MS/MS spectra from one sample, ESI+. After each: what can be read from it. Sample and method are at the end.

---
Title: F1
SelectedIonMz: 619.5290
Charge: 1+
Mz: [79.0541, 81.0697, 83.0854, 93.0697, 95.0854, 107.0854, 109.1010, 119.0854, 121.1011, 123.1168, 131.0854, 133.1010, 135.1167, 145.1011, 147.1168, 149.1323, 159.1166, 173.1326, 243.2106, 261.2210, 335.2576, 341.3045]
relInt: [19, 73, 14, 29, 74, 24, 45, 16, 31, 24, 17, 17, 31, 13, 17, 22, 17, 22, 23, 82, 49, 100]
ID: Likely formula C39H70O5 ([M+H]+, ion C39H71O5+). Class: Glycerolipids. Confidence 0.98. Retention time: 16.4 min.
Fragment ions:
- 79.0541 C6H7+
- 81.0697 C6H9+
- 83.0854 C6H11+
- 93.0697 C7H9+
- 95.0854 C7H11+
- 107.0854 C8H11+
- 109.1010 C8H13+
- 119.0854 C9H11+
- 121.1011 C9H13+
- 123.1168 C9H15+
- 131.0854 C10H11+
- 133.1010 C10H13+
- 135.1167 C10H15+
- 145.1011 C11H13+
- 147.1168 C11H15+
- 149.1323 C11H17+
- 159.1166 C12H15+
- 173.1326 C13H17+
- 243.2106 C18H27+
- 261.2210 C18H29O+
- 335.2576 C21H35O3+
- 341.3045 C21H41O3+

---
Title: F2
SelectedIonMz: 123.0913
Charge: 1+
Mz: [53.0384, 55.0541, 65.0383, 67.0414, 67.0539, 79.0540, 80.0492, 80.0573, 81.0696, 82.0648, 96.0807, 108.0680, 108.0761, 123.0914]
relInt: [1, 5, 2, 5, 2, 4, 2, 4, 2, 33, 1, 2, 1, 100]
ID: [M+H]+ of C7H10N2. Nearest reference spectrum 2,3,5-Trimethylpyrazine, Cc1cnc(C)c(C)n1; the fit is partial, so an isomer is as likely. Compound class: Diazines. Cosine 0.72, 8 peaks. Retention time: 16.5 min.
Fragment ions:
- 53.0384 C4H5+ loss of C3H6N2
- 55.0541 C4H7+ loss of C3H4N2
- 80.0492 C5H6N+ loss of C2H5N
- 82.0648 C5H8N+ loss of C2H3N
- 96.0807 C6H10N+ loss of HCN
- 123.0914 C7H11N2+ (precursor)

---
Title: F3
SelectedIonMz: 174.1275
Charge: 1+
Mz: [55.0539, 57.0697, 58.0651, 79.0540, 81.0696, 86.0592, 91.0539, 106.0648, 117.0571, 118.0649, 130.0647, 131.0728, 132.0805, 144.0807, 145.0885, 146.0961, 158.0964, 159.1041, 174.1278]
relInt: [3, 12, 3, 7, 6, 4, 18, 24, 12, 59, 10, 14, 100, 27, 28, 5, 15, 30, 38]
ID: Level 2: 2,2,4-Trimethyl-1,2-dihydroquinoline | C12H15N | [M+H]+ | CC1=CC(C)(C)Nc2ccccc21. Compound class: Organoheterocyclic compounds / Quinolines and derivatives. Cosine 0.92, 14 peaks. Retention time: 16.5 min.
Fragment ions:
- 57.0697 C4H9+
- 79.0540 C6H7+ loss of C6H9N
- 91.0539 C7H7+ loss of C5H9N
- 106.0648 C7H8N+ loss of C5H8
- 117.0571 C8H7N+•
- 118.0649 C8H8N+ loss of C4H8
- 130.0647 C9H8N+ loss of C3H8
- 131.0728 C9H9N+•
- 132.0805 C9H10N+ loss of C3H6
- 144.0807 C10H10N+ loss of C2H6
- 145.0885 C10H11N+•
- 146.0961 C10H12N+ loss of C2H4
- 158.0964 C11H12N+ loss of CH4
- 159.1041 C11H13N+•
- 174.1278 C12H16N+ (precursor)

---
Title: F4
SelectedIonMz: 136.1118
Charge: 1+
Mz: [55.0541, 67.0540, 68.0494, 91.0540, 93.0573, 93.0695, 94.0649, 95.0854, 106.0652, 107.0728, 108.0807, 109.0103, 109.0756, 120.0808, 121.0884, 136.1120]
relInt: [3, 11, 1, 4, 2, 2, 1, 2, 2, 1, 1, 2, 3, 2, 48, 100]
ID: Composition C9H14N+; not identified further. Confidence 1.00. Retention time: 16.5 min.
Fragment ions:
- 55.0541 C4H7+ loss of C5H7N
- 67.0540 C5H7+ loss of C4H7N
- 91.0540 C7H7+ loss of C2H7N
- 93.0695 C7H9+ loss of C2H5N
- 95.0854 C7H11+ loss of C2H3N
- 120.0808 C8H10N+ loss of CH4
- 121.0884 C8H11N+•
- 136.1120 C9H14N+ (precursor)

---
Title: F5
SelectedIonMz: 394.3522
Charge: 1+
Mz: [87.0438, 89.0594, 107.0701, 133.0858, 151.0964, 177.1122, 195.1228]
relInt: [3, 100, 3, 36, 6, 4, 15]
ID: Likely formula C21H44O5 ([M+NH4]+, ion C21H48NO5+). Class: Organooxygen compounds. Confidence 0.97. Retention time: 16.5 min.
Chance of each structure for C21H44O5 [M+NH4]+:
- 2-[2-[2-(2-tridecoxyethoxy)ethoxy]ethoxy]ethanol, CCCCCCCCCCCCCOCCOCCOCCOCCO, p=0.13
- 2-[2-[2-(2-tridecan-7-yloxyethoxy)ethoxy]ethoxy]ethanol, CCCCCCC(CCCCCC)OCCOCCOCCOCCO, p=0.06
- CCCCCCCCCCCC(C)OCCOCCOCCOCCO (in silico), p=0.04
- something else, p=0.77
Fragment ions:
- 151.0964 C6H15O4+
- 195.1228 C8H19O5+

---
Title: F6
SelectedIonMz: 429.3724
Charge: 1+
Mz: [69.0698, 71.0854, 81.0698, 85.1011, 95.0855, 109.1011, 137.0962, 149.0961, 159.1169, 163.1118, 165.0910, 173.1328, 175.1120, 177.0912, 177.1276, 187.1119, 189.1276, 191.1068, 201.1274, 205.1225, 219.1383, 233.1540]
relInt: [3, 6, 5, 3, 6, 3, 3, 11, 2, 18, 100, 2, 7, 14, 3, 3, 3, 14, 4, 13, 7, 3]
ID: Composition C29H49O2+; not identified further. Class: Prenol lipids. Confidence 0.96. Retention time: 16.6 min.
Fragment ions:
- 71.0854 C5H11+
- 81.0698 C6H9+
- 95.0855 C7H11+
- 149.0961 C10H13O+
- 163.1118 C11H15O+
- 165.0910 C10H13O2+
- 175.1120 C12H15O+
- 177.0912 C11H13O2+
- 191.1068 C12H15O2+
- 205.1225 C13H17O2+
- 219.1383 C14H19O2+

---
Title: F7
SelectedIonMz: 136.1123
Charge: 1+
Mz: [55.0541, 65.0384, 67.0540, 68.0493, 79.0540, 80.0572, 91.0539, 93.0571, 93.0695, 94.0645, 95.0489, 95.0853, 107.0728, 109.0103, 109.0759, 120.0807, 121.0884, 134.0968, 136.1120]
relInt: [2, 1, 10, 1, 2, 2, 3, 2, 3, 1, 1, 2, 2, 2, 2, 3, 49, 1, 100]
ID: Composition C9H14N+; not identified further. Confidence 1.00. Retention time: 16.6 min.
Fragment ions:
- 67.0540 C5H7+ loss of C4H7N
- 91.0539 C7H7+ loss of C2H7N
- 93.0695 C7H9+ loss of C2H5N
- 120.0807 C8H10N+ loss of CH4
- 121.0884 C8H11N+•
- 136.1120 C9H14N+ (precursor)

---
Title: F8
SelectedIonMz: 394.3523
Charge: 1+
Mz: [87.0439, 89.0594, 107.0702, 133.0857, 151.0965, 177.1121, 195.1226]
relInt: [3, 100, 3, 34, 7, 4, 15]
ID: Likely formula C21H44O5 ([M+NH4]+, ion C21H48NO5+). Class: Organooxygen compounds. Confidence 0.97. Retention time: 16.6 min.
Chance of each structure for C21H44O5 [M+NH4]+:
- 2-[2-[2-(2-tridecoxyethoxy)ethoxy]ethoxy]ethanol, CCCCCCCCCCCCCOCCOCCOCCOCCO, p=0.13
- 2-[2-[2-(2-tridecan-7-yloxyethoxy)ethoxy]ethoxy]ethanol, CCCCCCC(CCCCCC)OCCOCCOCCOCCO, p=0.06
- CCCCCCCCCCCC(C)OCCOCCOCCOCCO (in silico), p=0.04
- something else, p=0.77
Fragment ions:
- 151.0965 C6H15O4+
- 195.1226 C8H19O5+

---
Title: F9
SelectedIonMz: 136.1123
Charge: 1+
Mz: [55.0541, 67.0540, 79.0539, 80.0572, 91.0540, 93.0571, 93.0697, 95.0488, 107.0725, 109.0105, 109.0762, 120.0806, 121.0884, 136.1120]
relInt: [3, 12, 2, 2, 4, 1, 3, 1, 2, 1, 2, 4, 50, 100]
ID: Composition C9H14N+; not identified further. Confidence 1.00. Retention time: 16.7 min.
Fragment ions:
- 55.0541 C4H7+ loss of C5H7N
- 67.0540 C5H7+ loss of C4H7N
- 79.0539 C6H7+ loss of C3H7N
- 91.0540 C7H7+ loss of C2H7N
- 93.0697 C7H9+ loss of C2H5N
- 120.0806 C8H10N+ loss of CH4
- 121.0884 C8H11N+•
- 136.1120 C9H14N+ (precursor)

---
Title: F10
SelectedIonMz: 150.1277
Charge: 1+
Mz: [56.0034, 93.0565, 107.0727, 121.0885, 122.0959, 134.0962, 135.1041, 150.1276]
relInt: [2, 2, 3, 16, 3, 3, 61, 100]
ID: Composition C10H16N+; not identified further. Confidence 1.00. Retention time: 16.7 min.
Fragment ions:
- 121.0885 C8H11N+•
- 122.0959 C8H12N+ loss of C2H4
- 134.0962 C9H12N+ loss of CH4
- 135.1041 C9H13N+•
- 150.1276 C10H16N+ (precursor)

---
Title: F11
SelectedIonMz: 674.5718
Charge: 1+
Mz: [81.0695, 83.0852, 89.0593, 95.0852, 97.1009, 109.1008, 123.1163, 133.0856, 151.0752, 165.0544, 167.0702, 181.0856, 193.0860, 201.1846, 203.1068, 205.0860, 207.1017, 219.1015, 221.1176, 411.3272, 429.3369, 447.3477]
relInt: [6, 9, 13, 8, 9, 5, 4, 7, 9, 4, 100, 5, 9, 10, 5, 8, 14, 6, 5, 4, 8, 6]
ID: Ion formula probably C42H76NO5+. Confidence 0.69. Retention time: 16.7 min.
Fragment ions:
- 81.0695 C6H9+
- 83.0852 C6H11+
- 95.0852 C7H11+
- 97.1009 C7H13+
- 109.1008 C8H13+
- 123.1163 C9H15+
- 151.0752 C9H11O2+
- 167.0702 C9H11O3+
- 181.0856 C10H13O3+
- 193.0860 C11H13O3+
- 201.1846 C12H25O2+
- 203.1068 C13H15O2+
- 205.0860 C12H13O3+
- 207.1017 C12H15O3+
- 219.1015 C13H15O3+
- 221.1176 C13H17O3+
- 429.3369 C28H45O3+

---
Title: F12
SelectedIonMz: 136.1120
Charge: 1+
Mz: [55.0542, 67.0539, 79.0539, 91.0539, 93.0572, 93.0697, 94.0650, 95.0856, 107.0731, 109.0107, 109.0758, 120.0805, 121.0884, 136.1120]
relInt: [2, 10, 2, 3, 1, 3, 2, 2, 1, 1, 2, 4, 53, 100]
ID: Composition C9H14N+; not identified further. Confidence 1.00. Retention time: 16.8 min.
Fragment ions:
- 67.0539 C5H7+ loss of C4H7N
- 91.0539 C7H7+ loss of C2H7N
- 93.0697 C7H9+ loss of C2H5N
- 120.0805 C8H10N+ loss of CH4
- 121.0884 C8H11N+•
- 136.1120 C9H14N+ (precursor)

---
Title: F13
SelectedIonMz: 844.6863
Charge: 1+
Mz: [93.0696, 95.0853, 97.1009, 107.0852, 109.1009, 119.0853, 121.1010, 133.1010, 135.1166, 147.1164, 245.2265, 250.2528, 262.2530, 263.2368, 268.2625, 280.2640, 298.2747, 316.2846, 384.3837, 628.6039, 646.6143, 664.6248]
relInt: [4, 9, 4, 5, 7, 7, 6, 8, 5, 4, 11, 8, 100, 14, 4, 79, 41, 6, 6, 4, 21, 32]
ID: Likely formula C48H93NO10 ([M+H]+, ion C48H94NO10+). Confidence 0.92. Retention time: 16.8 min.
Fragment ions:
- 93.0696 C7H9+
- 95.0853 C7H11+
- 107.0852 C8H11+
- 109.1009 C8H13+
- 119.0853 C9H11+
- 121.1010 C9H13+
- 133.1010 C10H13+
- 135.1166 C10H15+
- 245.2265 C18H29+
- 250.2528 C17H32N+
- 262.2530 C18H32N+
- 263.2368 C18H31O+
- 268.2625 C17H34NO+
- 280.2640 C18H34NO+
- 316.2846 C18H38NO3+
- 384.3837 C24H50NO2+
- 646.6143 C42H80NO3+
- 664.6248 C42H82NO4+

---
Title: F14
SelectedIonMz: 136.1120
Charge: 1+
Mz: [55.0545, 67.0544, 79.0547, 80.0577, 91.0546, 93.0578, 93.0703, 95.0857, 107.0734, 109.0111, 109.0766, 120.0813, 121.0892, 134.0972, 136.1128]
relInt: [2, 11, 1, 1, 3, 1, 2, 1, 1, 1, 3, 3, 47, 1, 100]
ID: Composition C9H14N+; not identified further. Confidence 1.00. Retention time: 16.9 min.
Fragment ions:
- 55.0545 C4H7+ loss of C5H7N
- 67.0544 C5H7+ loss of C4H7N
- 91.0546 C7H7+ loss of C2H7N
- 93.0703 C7H9+ loss of C2H5N
- 120.0813 C8H10N+ loss of CH4
- 121.0892 C8H11N+•
- 136.1128 C9H14N+ (precursor)

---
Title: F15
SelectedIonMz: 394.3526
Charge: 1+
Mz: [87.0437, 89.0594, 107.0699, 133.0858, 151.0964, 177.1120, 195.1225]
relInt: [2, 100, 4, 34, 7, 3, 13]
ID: Likely formula C21H44O5 ([M+NH4]+, ion C21H48NO5+). Class: Organooxygen compounds. Confidence 0.96. Retention time: 16.9 min.
Chance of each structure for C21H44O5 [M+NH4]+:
- 2-[2-[2-(2-tridecoxyethoxy)ethoxy]ethoxy]ethanol, CCCCCCCCCCCCCOCCOCCOCCOCCO, p=0.13
- 2-[2-[2-(2-tridecan-7-yloxyethoxy)ethoxy]ethoxy]ethanol, CCCCCCC(CCCCCC)OCCOCCOCCOCCO, p=0.06
- CCCCCCCCCCCC(C)OCCOCCOCCOCCO (in silico), p=0.04
- something else, p=0.77
Fragment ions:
- 151.0964 C6H15O4+
- 195.1225 C8H19O5+

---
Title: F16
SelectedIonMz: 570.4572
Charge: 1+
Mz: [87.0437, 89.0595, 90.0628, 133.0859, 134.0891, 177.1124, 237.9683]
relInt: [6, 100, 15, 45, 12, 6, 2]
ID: Likely formula C29H60O9 ([M+NH4]+, ion C29H64NO9+). Class: Organooxygen compounds. Confidence 0.95. Retention time: 17.0 min.
Chance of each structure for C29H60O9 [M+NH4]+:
- CCCCCCCCCCCC(C)OCCOCCOCCOCCOCCOCCOCCOCCO, p=0.26
- CCCCCCCCCCCCCOCCOCCOCCOCCOCCOCCOCCOCCO, p=0.14
- CCCCCCCCCCC(CC)OCCOCCOCCOCCOCCOCCOCCOCCO (in silico), p=0.04
- CCCCCCC(CCCCCC)OCCOCCOCCOCCOCCOCCOCCOCCO (in silico), p=0.03
- something else, p=0.53
Fragment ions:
- 87.0437 C4H7O2+
- 89.0595 C4H9O2+
- 133.0859 C6H13O3+
- 177.1124 C8H17O4+

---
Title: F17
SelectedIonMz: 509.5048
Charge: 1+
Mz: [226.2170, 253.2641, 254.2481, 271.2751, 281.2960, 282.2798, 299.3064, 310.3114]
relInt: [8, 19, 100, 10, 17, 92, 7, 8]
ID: Likely formula C32H64N2O2 ([M+H]+, ion C32H65N2O2+). Class: Fatty Acyls. Confidence 0.94. Retention time: 17.0 min.
Chance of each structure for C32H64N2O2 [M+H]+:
- N-[2-(tetradecanoylamino)ethyl]hexadecanamide, CCCCCCCCCCCCCCCC(=O)NCCNC(=O)CCCCCCCCCCCCC, p=0.50
- something else, p=0.50
Fragment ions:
- 226.2170 C14H28NO+
- 253.2641 C16H33N2+
- 254.2481 C16H32NO+

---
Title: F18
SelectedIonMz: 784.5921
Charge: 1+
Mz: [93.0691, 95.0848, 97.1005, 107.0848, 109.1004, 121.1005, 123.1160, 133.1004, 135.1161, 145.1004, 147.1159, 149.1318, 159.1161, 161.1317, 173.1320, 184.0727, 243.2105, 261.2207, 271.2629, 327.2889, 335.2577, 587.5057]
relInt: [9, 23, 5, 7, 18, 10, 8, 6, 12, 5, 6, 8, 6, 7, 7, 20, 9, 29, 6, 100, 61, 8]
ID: [M+NH4]+ of MGDG 17:0_18:3, C44H78O10 (rule-based lipid annotation). Retention time: 17.0 min.
Fragment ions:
- 93.0691 C7H9+
- 95.0848 C7H11+
- 97.1005 C7H13+
- 107.0848 C8H11+
- 109.1004 C8H13+
- 121.1005 C9H13+
- 123.1160 C9H15+
- 133.1004 C10H13+
- 135.1161 C10H15+
- 145.1004 C11H13+
- 147.1159 C11H15+
- 149.1318 C11H17+
- 159.1161 C12H15+
- 161.1317 C12H17+
- 173.1320 C13H17+
- 243.2105 C18H27+
- 261.2207 C18H29O+
- 271.2629 C17H35O2+
- 327.2889 C20H39O3+
- 335.2577 C21H35O3+

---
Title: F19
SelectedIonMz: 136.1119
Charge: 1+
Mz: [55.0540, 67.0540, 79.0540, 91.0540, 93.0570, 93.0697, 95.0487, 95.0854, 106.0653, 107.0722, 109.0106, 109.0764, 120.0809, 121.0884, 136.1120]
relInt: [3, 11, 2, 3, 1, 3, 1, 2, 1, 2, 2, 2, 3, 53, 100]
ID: Composition C9H14N+; not identified further. Confidence 1.00. Retention time: 17.1 min.
Fragment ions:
- 55.0540 C4H7+ loss of C5H7N
- 67.0540 C5H7+ loss of C4H7N
- 91.0540 C7H7+ loss of C2H7N
- 93.0697 C7H9+ loss of C2H5N
- 120.0809 C8H10N+ loss of CH4
- 121.0884 C8H11N+•
- 136.1120 C9H14N+ (precursor)

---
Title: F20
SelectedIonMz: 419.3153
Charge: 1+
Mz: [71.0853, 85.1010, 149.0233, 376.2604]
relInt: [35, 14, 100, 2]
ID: Formula only (level 4): C26H42O4, [M+H]+. Retention time: 17.1 min.
Fragment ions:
- 71.0853 C5H11+
- 85.1010 C6H13+
- 149.0233 C8H5O3+

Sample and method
Organism or sample type: Piper
Acquired on: Orbitrap ID-X
Preparation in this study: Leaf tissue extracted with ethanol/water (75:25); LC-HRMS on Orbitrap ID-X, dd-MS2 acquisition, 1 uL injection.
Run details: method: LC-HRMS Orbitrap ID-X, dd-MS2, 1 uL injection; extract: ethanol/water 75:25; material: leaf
Study: Piper Plants LC-HRMS Screening
